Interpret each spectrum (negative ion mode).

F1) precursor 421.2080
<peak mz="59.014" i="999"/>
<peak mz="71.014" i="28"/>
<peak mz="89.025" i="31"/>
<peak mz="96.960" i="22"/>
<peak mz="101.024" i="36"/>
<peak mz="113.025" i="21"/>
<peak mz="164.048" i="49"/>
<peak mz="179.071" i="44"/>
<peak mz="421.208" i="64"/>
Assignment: Ion formula C19H33O10-; adduct and structure open. (p = 0.99). Energy setting: 27.5.
Peak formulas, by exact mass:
  59.014 = C2H3O2-
  179.071 = C10H11O3-
  421.208 = precursor

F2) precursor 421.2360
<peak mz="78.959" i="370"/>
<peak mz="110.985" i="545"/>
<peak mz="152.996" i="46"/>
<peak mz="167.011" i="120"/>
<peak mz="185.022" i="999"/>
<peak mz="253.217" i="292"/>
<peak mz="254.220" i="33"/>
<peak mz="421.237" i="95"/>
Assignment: C20H38O7P-; most likely C20H39O7P as [M-H]-. No structure assigned. Class: Glycerophospholipids. (p = 0.93). Energy setting: 27.5.
Peak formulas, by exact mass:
  78.959 = O3P-
  110.985 = CH4O4P-
  152.996 = C3H6O5P-
  167.011 = C4H8O5P-
  185.022 = C4H10O6P-
  421.237 = precursor
Candidates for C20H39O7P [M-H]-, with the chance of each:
  CCCCCCC=CCCCCCCCC(=O)OCC(O)COP(=O)(O)OC (in silico): 0.17
  not listed: 0.83

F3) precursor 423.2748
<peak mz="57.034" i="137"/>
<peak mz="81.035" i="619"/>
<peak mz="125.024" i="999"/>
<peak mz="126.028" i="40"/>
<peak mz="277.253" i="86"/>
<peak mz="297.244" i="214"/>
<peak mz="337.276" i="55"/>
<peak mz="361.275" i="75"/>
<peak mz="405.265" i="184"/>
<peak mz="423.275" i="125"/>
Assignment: Ion formula C24H39O6-; adduct and structure open. Class: Fatty Acyls. (p = 1.00). Energy setting: 27.5.
Peak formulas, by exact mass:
  57.034 = C3H5O-
  81.035 = C5H5O-
  125.024 = C6H5O3-
  297.244 = C18H33O3-
  337.276 = C21H37O3- (loss of C3H2O3)
  361.275 = C23H37O3- (loss of CH2O3)
  405.265 = C24H37O5- (loss of H2O)
  423.275 = precursor

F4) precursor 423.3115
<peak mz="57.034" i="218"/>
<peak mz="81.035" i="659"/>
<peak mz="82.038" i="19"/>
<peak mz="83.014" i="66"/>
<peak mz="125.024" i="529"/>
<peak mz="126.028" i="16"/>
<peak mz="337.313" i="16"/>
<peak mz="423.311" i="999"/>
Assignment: C25H43O5-; most likely C25H44O5 as [M-H]-. No structure assigned. Class: Fatty Acyls. (p = 0.99). Energy setting: 27.5.
Peak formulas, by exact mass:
  57.034 = C3H5O-
  81.035 = C5H5O-
  83.014 = C4H3O2-
  125.024 = C6H5O3-
  423.311 = precursor

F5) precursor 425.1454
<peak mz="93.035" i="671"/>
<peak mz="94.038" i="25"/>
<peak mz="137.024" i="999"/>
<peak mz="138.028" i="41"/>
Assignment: C20H25O10-; most likely C20H26O10 as [M-H]-. No structure assigned. (p = 0.85). Energy setting: 27.5.
Peak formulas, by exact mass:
  93.035 = C6H5O-
  137.024 = C7H5O3-

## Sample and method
Source given for the study: Helianthus annuus
Acquired on: Q Exactive
Dataset: Reference metabolome of Helianthus annuus, several tissues, redundant spectra removed
